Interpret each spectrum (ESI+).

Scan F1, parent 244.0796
244.0797 <100> "precursor"
104.1073 <33> "C5H14NO+ (loss of C3HNaO5)"
112.0509 <28>
199.9910 <18>
181.9800 <18>
226.0690 <16> "C8H13NNaO5+ (loss of H2O)"
84.0810 <6> "C5H10N+ (loss of C3H5NaO6)"
70.0655 <6> "C4H8N+ (loss of C4H7NaO6)"
116.0710 <6> "C5H10NO2+ (loss of C3H5NaO4)"
203.0535 <4> "C6H12NaO6+ (loss of C2H3N)"
227.1031 <4>
72.0811 <3> "C4H10N+ (loss of C4H5NaO6)"
163.9691 <3>
120.0660 <2> "C4H10NO3+ (loss of C4H5NaO3)"
105.1107 <2>
118.0867 <2> "C5H12NO2+ (loss of C3H3NaO4)"
124.0374 <2> "C4H7NNaO2+ (loss of C4H8O4)"
84.0446 <2> "C4H6NO+ (loss of C4H9NaO5)"
143.0320 <2> "C4H8NaO4+ (loss of C4H7NO2)"
113.0542 <2>
86.0966 <2> "C5H12N+ (loss of C3H3NaO6)"
227.0726 <2>
204.9961 <1>
204.0186 <1>
147.1133 <1>
129.1028 <1>
113.0349 <1>
179.9912 <1>
-> Likely formula C8H15NO6 ([M+Na]+, ion C8H15NNaO6+). (p = 0.99). RT 0.3 min.
Possible structures for C8H15NO6 [M+Na]+ (probability): N-Acetyl-D-Mannosamine, CC(=O)NC(C=O)C(O)C(O)C(O)CO: 0.26 | N-acetylglucosamine, CC(=O)NC1C(O)OC(CO)C(O)C1O: 0.22 | not listed: 0.52

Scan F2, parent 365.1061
365.1063 <100> "precursor"
203.0537 <74> "C6H12NaO6+ (loss of C6H10O5)"
185.0429 <34> "C6H10NaO5+ (loss of C6H12O6)"
228.0694 <11>
204.0189 <10>
122.0717 <7>
138.0558 <7>
246.0797 <7>
246.0291 <6>
204.0565 <6>
86.0967 <6>
84.0810 <5>
126.0557 <5>
222.0292 <5>
70.0655 <4>
84.0446 <4>
110.0717 <4>
204.0875 <4>
104.1074 <4>
72.0811 <3>
238.0390 <3>
137.0465 <3>
147.1136 <3>
186.0770 <3>
186.0463 <3>
136.0763 <3>
129.1028 <3>
126.0224 <3>
-> Ion formula C12H22NaO11+; adduct and structure open. (p = 0.99). RT 0.3 min.

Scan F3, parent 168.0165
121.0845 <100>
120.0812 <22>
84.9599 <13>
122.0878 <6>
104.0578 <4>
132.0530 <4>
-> Unknown. RT 0.5 min.

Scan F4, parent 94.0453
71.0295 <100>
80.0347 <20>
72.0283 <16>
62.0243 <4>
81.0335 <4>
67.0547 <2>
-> No confident match or formula. RT 0.7 min.

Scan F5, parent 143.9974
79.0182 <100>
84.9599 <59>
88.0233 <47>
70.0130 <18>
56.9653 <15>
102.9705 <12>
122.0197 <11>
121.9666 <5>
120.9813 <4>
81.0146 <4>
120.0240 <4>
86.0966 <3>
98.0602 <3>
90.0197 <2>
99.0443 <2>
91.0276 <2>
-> No annotation. RT 0.7 min.

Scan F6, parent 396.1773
72.0812 <100> "C4H10N+"
136.0764 <62> "C8H10NO+"
120.0813 <51> "C8H10N+"
182.0820 <32> "C9H12NO3+"
187.1086 <31> "C8H15N2O3+"
86.0967 <31> "C5H12N+"
215.1031 <21> "C9H15N2O4+ (loss of C9H11NO3)"
169.0975 <19> "C8H13N2O2+"
249.1602 <18> "C14H21N2O2+ (loss of C4H5NO5)"
249.1239 <18> "C13H17N2O3+ (loss of C5H9NO4)"
165.0550 <17> "C9H9O3+"
297.1089 <16> "C13H17N2O6+ (loss of C5H9NO)"
277.1189 <9> "C14H17N2O4+ (loss of C4H9NO3)"
102.0553 <8> "C4H8NO2+"
120.0660 <8> "C4H10NO3+"
70.0656 <8> "C4H8N+"
143.1184 <8> "C7H15N2O+"
74.0605 <6> "C3H8NO+"
251.1034 <6> "C12H15N2O4+ (loss of C6H11NO3)"
186.0922 <6> "C12H12NO+"
121.0847 <5>
231.0979 <5> "C9H15N2O5+ (loss of C9H11NO2)"
73.0844 <5>
250.1640 <5>
250.1274 <4>
277.1560 <3>
262.0720 <3>
137.0798 <3>
-> Likely formula C18H25N3O7 ([M+H]+, ion C18H26N3O7+). (p = 0.99). RT 1.4 min.
Possible structures for C18H25N3O7 [M+H]+ (probability): Val-Asp-Tyr, CC(C)C(N)C(=O)NC(CC(=O)O)C(=O)NC(Cc1ccc(O)cc1)C(=O)O: 0.49 | not listed: 0.51

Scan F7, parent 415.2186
70.0656 <100> "C4H8N+"
86.0967 <39> "C5H12N+"
72.0812 <29> "C4H10N+"
155.0820 <27> "C7H11N2O2+"
284.1248 <15> "C12H18N3O5+ (loss of C6H13NO2)"
201.0880 <11> "C8H13N2O4+"
102.0553 <11> "C4H8NO2+"
203.1037 <10> "C8H15N2O4+"
415.2192 <10> "precursor"
173.0927 <9> "C7H13N2O3+"
187.0723 <9> "C7H11N2O4+"
127.0871 <7> "C6H11N2O+"
300.1559 <6> "C13H22N3O5+ (loss of C5H9NO2)"
116.0710 <6> "C5H10NO2+"
156.0771 <6> "C6H10N3O2+"
217.1190 <6> "C9H17N2O4+ (loss of C9H14N2O3)"
217.1555 <6> "C10H21N2O3+ (loss of C8H10N2O4)"
197.1295 <5> "C10H17N2O2+"
243.1347 <5> "C11H19N2O4+ (loss of C7H12N2O3)"
132.1025 <5> "C6H14NO2+"
187.1087 <5> "C8H15N2O3+"
84.0812 <5> "C5H10N+"
256.1296 <5> "C11H18N3O4+ (loss of C7H13NO3)"
110.0716 <4> "C5H8N3+"
229.1554 <4> "C11H21N2O3+ (loss of C7H10N2O4)"
84.0447 <4> "C4H6NO+"
147.0771 <3>
129.1027 <3>
-> Likely formula C18H30N4O7 ([M+H]+, ion C18H31N4O7+). Likely class: Polypeptides. (p = 0.99). RT 1.4 min.
Possible structures for C18H30N4O7 [M+H]+ (probability): CCC(C)C(NC(=O)C(CCC(=O)O)NC(=O)CNC(=O)C1CCCN1)C(=O)O (in silico): 0.10 | CC(C)CC(NC(=O)C(CCC(=O)O)NC(=O)CNC(=O)C1CCCN1)C(=O)O (in silico): 0.09 | not listed: 0.81

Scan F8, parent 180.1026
120.0813 <100> "C8H10N+ phenylalanine immonium"
56.9654 <39>
97.9916 <17>
116.0024 <13>
121.0846 <10>
111.9688 <6>
180.1025 <5> "precursor"
121.0653 <4> "C8H9O+ (loss of C2H5NO)"
136.0764 <4> "C8H10NO+ (loss of C2H4O)"
140.0688 <4>
139.9828 <3>
70.9422 <3>
129.9795 <3>
112.9670 <2>
157.9742 <2>
164.0710 <2>
84.9599 <2>
-> C10H13NO2, seen as [M+H]+; assigned to Methyl l-phenylalaninate, COC(=O)C(N)Cc1ccccc1. (p = 0.93). RT 1.4 min.
Possible structures for C10H13NO2 [M+H]+ (probability): Methyl l-phenylalaninate, COC(=O)C(N)Cc1ccccc1: 0.93 | not listed: 0.07

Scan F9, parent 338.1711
72.0812 <100> "C4H10N+"
86.0967 <84> "C5H12N+"
136.0764 <63> "C8H10NO+"
70.0655 <62> "C4H8N+"
193.0982 <48> "C10H13N2O2+ (loss of C6H11NO3)"
120.0813 <47> "C8H10N+"
338.1695 <46> "precursor"
129.1028 <31> "C6H13N2O+"
182.0820 <31> "C9H12NO3+ (loss of C7H12N2O2)"
84.0810 <28> "C5H10N+"
110.0717 <27> "C5H8N3+"
74.0604 <26> "C3H8NO+"
113.0714 <23> "C5H9N2O+"
166.0867 <21> "C9H12NO2+ (loss of C7H12N2O3)"
147.1133 <19> "C6H15N2O2+ (loss of C10H9NO3)"
56.0501 <19> "C3H6N+"
150.0591 <11>
241.1168 <11>
104.0532 <10>
84.0446 <9> "C4H6NO+"
101.0711 <9> "C4H9N2O+"
130.0869 <8> "C6H12NO2+"
232.9285 <7>
164.0707 <7> "C9H10NO2+ (loss of C7H14N2O3)"
143.1187 <7> "C7H15N2O+ (loss of C9H9NO4)"
116.0710 <6> "C5H10NO2+"
102.0551 <6> "C4H8NO2+"
133.0325 <6>
-> Likely formula C16H23N3O5 ([M+H]+, ion C16H24N3O5+). (p = 0.96). RT 1.5 min.

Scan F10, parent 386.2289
386.2293 <100> "precursor"
110.0717 <41> "C5H8N3+"
70.0655 <24> "C4H8N+"
156.0771 <22> "C6H10N3O2+"
340.2235 <20> "C17H30N3O4+ (loss of CH2O2)"
86.0967 <19> "C5H12N+"
229.1552 <12> "C11H21N2O3+ (loss of C7H11NO3)"
72.0812 <10> "C4H10N+"
95.0606 <7> "C5H7N2+"
84.0810 <7> "C5H10N+"
112.0873 <6> "C5H10N3+"
116.0710 <5> "C5H10NO2+"
217.1187 <5> "C9H17N2O4+ (loss of C9H15NO2)"
341.2272 <4>
83.0607 <3> "C4H7N2+"
129.1028 <3> "C6H13N2O+"
136.0765 <3> "C8H10NO+"
74.0604 <3> "C3H8NO+"
113.0713 <3> "C5H9N2O+"
143.1184 <3> "C7H15N2O+"
111.0750 <2>
171.1132 <1>
93.0449 <1>
102.0551 <1>
342.2400 <1>
84.0447 <1>
120.0814 <1>
130.0869 <1>
-> Best ion formula, uncertain: C18H32N3O6+. (p = 0.74). RT 1.6 min.

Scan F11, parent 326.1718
280.1661 <100> "C14H22N3O3+ (loss of CH2O2)"
326.1716 <79> "precursor"
86.0967 <30> "C5H12N+"
116.0710 <29> "C5H10NO2+"
70.0656 <26> "C4H8N+"
110.0716 <19> "C5H8N3+"
185.1656 <17> "C10H21N2O+ (loss of C5H3NO4)"
281.1693 <15>
183.1500 <14> "C10H19N2O+ (loss of C5H5NO4)"
72.0812 <13> "C4H10N+"
262.1558 <9> "C14H20N3O2+ (loss of CH2O2 + H2O)"
265.1552 <7> "C14H21N2O3+ (loss of CH3NO2)"
120.0813 <5> "C8H10N+"
95.0605 <5> "C5H7N2+"
213.1606 <5> "C11H21N2O2+ (loss of C4H3NO3)"
211.1449 <4> "C11H19N2O2+ (loss of C4H5NO3)"
253.1547 <4>
229.1554 <4>
71.0859 <3>
136.0767 <3>
282.0296 <3>
84.0810 <3>
282.1816 <3>
126.0225 <3>
281.1500 <3>
88.0395 <3>
156.0770 <3>
99.0806 <3>
-> Likely formula C15H23N3O5 ([M+H]+, ion C15H24N3O5+). (p = 0.83). RT 1.7 min.

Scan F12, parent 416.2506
86.0967 <100> "C5H12N+"
72.0811 <71> "C4H10N+"
186.0880 <44> "C7H12N3O3+"
75.0556 <21> "C2H7N2O+"
169.0612 <19> "C7H9N2O3+"
70.0655 <18> "C4H8N+"
201.1243 <17> "C9H17N2O3+"
187.0722 <16> "C7H11N2O4+"
231.1707 <15> "C11H23N2O3+ (loss of C7H11N3O3)"
102.0552 <14> "C4H8NO2+"
141.0664 <12> "C6H9N2O2+"
132.1024 <11> "C6H14NO2+"
229.1182 <11> "C10H17N2O4+ (loss of C8H17N3O2)"
129.0663 <10> "C5H9N2O2+"
136.0765 <10> "C8H10NO+"
159.0767 <9> "C6H11N2O3+"
110.0716 <9> "C5H8N3+"
243.1345 <9> "C11H19N2O4+ (loss of C7H15N3O2)"
84.0446 <9> "C4H6NO+"
215.1030 <7> "C9H15N2O4+"
215.1393 <7> "C10H19N2O3+"
116.0710 <6> "C5H10NO2+"
152.0347 <6> "C7H6NO3+"
143.1185 <6> "C7H15N2O+"
157.0975 <6> "C7H13N2O2+"
74.0604 <6> "C3H8NO+"
84.0811 <6> "C5H10N+"
129.1027 <6> "C6H13N2O+"
-> Likely formula C18H33N5O6 ([M+H]+, ion C18H34N5O6+). (p = 0.96). RT 1.8 min.

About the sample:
Source: Mus musculus
Mass spectrometer: Q-Exactive
Preparation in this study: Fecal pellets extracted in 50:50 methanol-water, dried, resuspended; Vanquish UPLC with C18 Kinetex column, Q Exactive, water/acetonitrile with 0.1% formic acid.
Sample metadata: material: feces
Project: assorted dataset
Keywords: hypoxia atherosclerosis sleep apnea
